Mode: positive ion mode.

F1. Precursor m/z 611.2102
# Big peaks, > 20 %
287.0552 [C15H11O6+]	333.0946 [C15H18NaO7+]	505.1684 [C23H30NaO11+]	611.2106 [C30H36NaO12+ (precursor)]
# Mid-size peaks, 5–20 %
107.0496 [C7H7O+]	131.0491 [C9H7O+]	213.0731 [C8H14NaO5+]	273.0738 [C13H14NaO5+]	315.0841 [C15H16NaO6+]
# Small peaks, ≤ 5 %
85.0287	103.0541
ID: Likely formula C30H36O12 ([M+Na]+, ion C30H36NaO12+). Collision energy 27.5.

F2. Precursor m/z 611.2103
# Big peaks, > 20 %
213.0735 [C8H14NaO5+]	315.0840 [C15H16NaO6+]	333.0945 [C15H18NaO7+]	505.1683 [C23H30NaO11+]	611.2090 [C30H36NaO12+ (precursor)]
# Mid-size peaks, 5–20 %
107.0496 [C7H7O+]	131.0495 [C9H7O+]	287.0551 [C15H11O6+]	319.1150
# Small peaks, ≤ 5 %
103.0549 [C8H7+]	273.0748
ID: Likely formula C30H36O12 ([M+Na]+, ion C30H36NaO12+). Collision energy 27.5.

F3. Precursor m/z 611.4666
# Big peaks, > 20 %
67.0551 [C5H7+]	79.0549 [C6H7+]	81.0706 [C6H9+]	93.0705 [C7H9+]	95.0861 [C7H11+]	611.4669 [C39H63O5+ (precursor)]
# Mid-size peaks, 5–20 %
55.0551 [C4H7+]	69.0707 [C5H9+]	91.0547 [C7H7+]	105.0703 [C8H9+]	107.0858 [C8H11+]	109.1015 [C8H13+]	117.0701 [C9H9+]	119.0858 [C9H11+]	121.1014 [C9H13+]	129.0701 [C10H9+]	131.0856 [C10H11+]	133.1013 [C10H13+]	143.0856 [C11H11+]	145.1013 [C11H13+]	155.0856 [C12H11+]	157.1013 [C12H13+]	159.1171 [C12H15+]	169.1013 [C13H13+]	171.1169 [C13H15+]	187.1485 [C14H19+]	519.4204 [C36H55O2+]	593.4582 [C39H61O4+]
ID: The ion is C39H63O5+. Collision energy 27.5.

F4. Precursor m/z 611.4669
# Big peaks, > 20 %
55.0551 [C4H7+]	67.0551 [C5H7+]	79.0550 [C6H7+]	81.0706 [C6H9+]	91.0549 [C7H7+]	93.0705 [C7H9+]	95.0861 [C7H11+]	105.0704 [C8H9+]	107.0860 [C8H11+]	119.0858 [C9H11+]	131.0857 [C10H11+]	133.1013 [C10H13+]	145.1013 [C11H13+]	611.4673 [C39H63O5+ (precursor)]
# Mid-size peaks, 5–20 %
69.0707 [C5H9+]	109.1016 [C8H13+]	117.0703 [C9H9+]	121.1013 [C9H13+]	135.1171 [C10H15+]	143.0857 [C11H11+]	147.1171 [C11H15+]	157.1016 [C12H13+]	159.1170 [C12H15+]	161.1327 [C12H17+]	171.1170 [C13H15+]	173.1329 [C13H17+]	259.2057 [C18H27O+]	335.2587 [C21H35O3+]
ID: The ion is C39H63O5+. Collision energy 27.5.

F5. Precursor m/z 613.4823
# Big peaks, > 20 %
55.0551 [C4H7+]	67.0551 [C5H7+]	69.0707 [C5H9+]	79.0550 [C6H7+]	81.0706 [C6H9+]	91.0549 [C7H7+]	93.0705 [C7H9+]	95.0861 [C7H11+]	105.0703 [C8H9+]	107.0860 [C8H11+]	109.1016 [C8H13+]	119.0859 [C9H11+]	131.0858 [C10H11+]	133.1013 [C10H13+]	145.1013 [C11H13+]	613.4822 [C39H65O5+ (precursor)]
# Mid-size peaks, 5–20 %
83.0862 [C6H11+]	117.0702 [C9H9+]	121.1015 [C9H13+]	123.1169 [C9H15+]	135.1170 [C10H15+]	147.1169 [C11H15+]	159.1169 [C12H15+]	161.1325 [C12H17+]	173.1330 [C13H17+]	261.2210	335.2579	595.4727 [C39H63O4+]
ID: Likely formula C39H64O5 ([M+H]+, ion C39H65O5+). Class: Glycerolipids. Collision energy 27.5.

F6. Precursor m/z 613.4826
# Big peaks, > 20 %
67.0551 [C5H7+]	79.0550 [C6H7+]	81.0706 [C6H9+]	93.0705 [C7H9+]	95.0862 [C7H11+]	105.0704 [C8H9+]	107.0861 [C8H11+]	119.0859 [C9H11+]	613.4828 [C39H65O5+ (precursor)]
# Mid-size peaks, 5–20 %
55.0551 [C4H7+]	69.0708 [C5H9+]	91.0549 [C7H7+]	109.1016 [C8H13+]	117.0703 [C9H9+]	121.1015 [C9H13+]	131.0856 [C10H11+]	133.1013 [C10H13+]	135.1169 [C10H15+]	145.1013 [C11H13+]	147.1171 [C11H15+]	159.1169 [C12H15+]	161.1326 [C12H17+]	173.1324 [C13H17+]	259.2066 [C18H27O+]	261.2213 [C18H29O+]	335.2587 [C21H35O3+]	337.2738 [C21H37O3+]	595.4732 [C39H63O4+]
ID: Likely formula C39H64O5 ([M+H]+, ion C39H65O5+). Class: Glycerolipids. Collision energy 27.5.

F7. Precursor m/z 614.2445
# Big peaks, > 20 %
107.0496 [C7H7O+]
ID: The ion is C28H40NO14+. Collision energy 27.5.

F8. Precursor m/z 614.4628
# Big peaks, > 20 %
55.0551 [C4H7+]	67.0551 [C5H7+]	69.0707 [C5H9+]	79.0548 [C6H7+]	81.0342 [C5H5O+]	81.0706 [C6H9+]	83.0860 [C6H11+]	89.0603	91.0549 [C7H7+]	93.0705 [C7H9+]	95.0496 [C6H7O+]	95.0861 [C7H11+]	105.0704 [C8H9+]	107.0860 [C8H11+]	109.1016 [C8H13+]	119.0858 [C9H11+]	121.1016 [C9H13+]	131.0859 [C10H11+]	133.0860	133.1010 [C10H13+]	145.1014 [C11H13+]	147.1168 [C11H15+]	157.1013 [C12H13+]	193.1224 [C12H17O2+]	267.1590 [C15H23O4+]	337.2744 [C21H37O3+]	529.3904 [C33H53O5+]	547.3997 [C33H55O6+]
ID: Likely formula C34H60O8 ([M+NH4]+, ion C34H64NO8+). Collision energy 27.5.

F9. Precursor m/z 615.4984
# Big peaks, > 20 %
55.0551 [C4H7+]	67.0551 [C5H7+]	69.0707 [C5H9+]	79.0549 [C6H7+]	81.0706 [C6H9+]	91.0548 [C7H7+]	93.0705 [C7H9+]	95.0861 [C7H11+]	105.0704 [C8H9+]	107.0859 [C8H11+]	109.1016 [C8H13+]	119.0858 [C9H11+]	121.1015 [C9H13+]	615.4979 [C39H67O5+ (precursor)]
# Mid-size peaks, 5–20 %
57.0708 [C4H9+]	83.0862 [C6H11+]	97.1018 [C7H13+]	123.1170 [C9H15+]	131.0857 [C10H11+]	133.1014 [C10H13+]	135.1168 [C10H15+]	145.1013 [C11H13+]	147.1169 [C11H15+]	149.1325 [C11H17+]	261.2210	335.2586 [C21H35O3+]	337.2733	597.4886 [C39H65O4+]
ID: Likely formula C39H66O5 ([M+H]+, ion C39H67O5+). Class: Glycerolipids. Collision energy 27.5.

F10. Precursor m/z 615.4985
# Big peaks, > 20 %
55.0552 [C4H7+]	67.0551 [C5H7+]	69.0707 [C5H9+]	79.0550 [C6H7+]	81.0706 [C6H9+]	91.0549 [C7H7+]	93.0705 [C7H9+]	95.0862 [C7H11+]	105.0704 [C8H9+]	107.0860 [C8H11+]	109.1017 [C8H13+]	119.0859 [C9H11+]	615.4976 [C39H67O5+ (precursor)]
# Mid-size peaks, 5–20 %
83.0863 [C6H11+]	121.1015 [C9H13+]	123.1170 [C9H15+]	131.0857 [C10H11+]	133.1014 [C10H13+]	135.1172 [C10H15+]	145.1014 [C11H13+]	147.1173 [C11H15+]	149.1330 [C11H17+]	159.1169 [C12H15+]	161.1326 [C12H17+]	173.1330 [C13H17+]	261.2221 [C18H29O+]	337.2741 [C21H37O3+]	597.4870
ID: Likely formula C39H66O5 ([M+H]+, ion C39H67O5+). Class: Glycerolipids. Collision energy 27.5.

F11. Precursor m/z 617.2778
# Big peaks, > 20 %
70.0659 [C4H8N+]	112.0760 [C6H10NO+]	140.0706 [C7H10NO2+]	268.1293 [C12H18N3O4+]	351.1662 [C15H27O9+]
# Mid-size peaks, 5–20 %
84.0450 [C4H6NO+]	157.0974 [C7H13N2O2+]	213.0864	332.1455	369.1771	480.2108 [C21H30N5O8+]	599.2667
# Small peaks, ≤ 5 %
74.0608	231.0971	240.1344 [C11H18N3O3+]	581.2562
ID: Likely formula C25H40N6O12 ([M+H]+, ion C25H41N6O12+). Class: Polypeptides. Collision energy 27.5.
Ranked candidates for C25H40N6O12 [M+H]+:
CC(=O)N1CCCC1C(=O)NC(CCC(N)=O)C(=O)NC(C(=O)NC(CCC(=O)O)C(=O)NC(C(=O)O)C(C)O)C(C)O (in silico), p=0.19
other, p=0.81

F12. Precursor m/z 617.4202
# Big peaks, > 20 %
55.0551 [C4H7+]	67.0551 [C5H7+]	79.0550 [C6H7+]	81.0705 [C6H9+]	83.0499 [C5H7O+]	83.0862 [C6H11+]	91.0547 [C7H7+]	93.0705 [C7H9+]	95.0498 [C6H7O+]	95.0860 [C7H11+]	105.0703 [C8H9+]	107.0496 [C7H7O+]	107.0859 [C8H11+]	109.1015 [C8H13+]	119.0858 [C9H11+]	121.1014 [C9H13+]	131.0857 [C10H11+]	133.1015 [C10H13+]	142.0776 [C11H10+•]	143.0854 [C11H11+]	145.1011 [C11H13+]	157.1015 [C12H13+]	159.1173 [C12H15+]	163.1115 [C11H15O+]	167.1066 [C10H15O2+]	183.1167 [C14H15+]	221.1535 [C14H21O2+]	617.4191 [C40H57O5+ (precursor)]
ID: Best ion formula, uncertain: C40H57O5+. Collision energy 27.5.

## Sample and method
Source given for the study: Bletilla striata
Acquired on: Q Exactive
Study: Reference metabolome of Bletilla striata, several tissues, redundant spectra removed
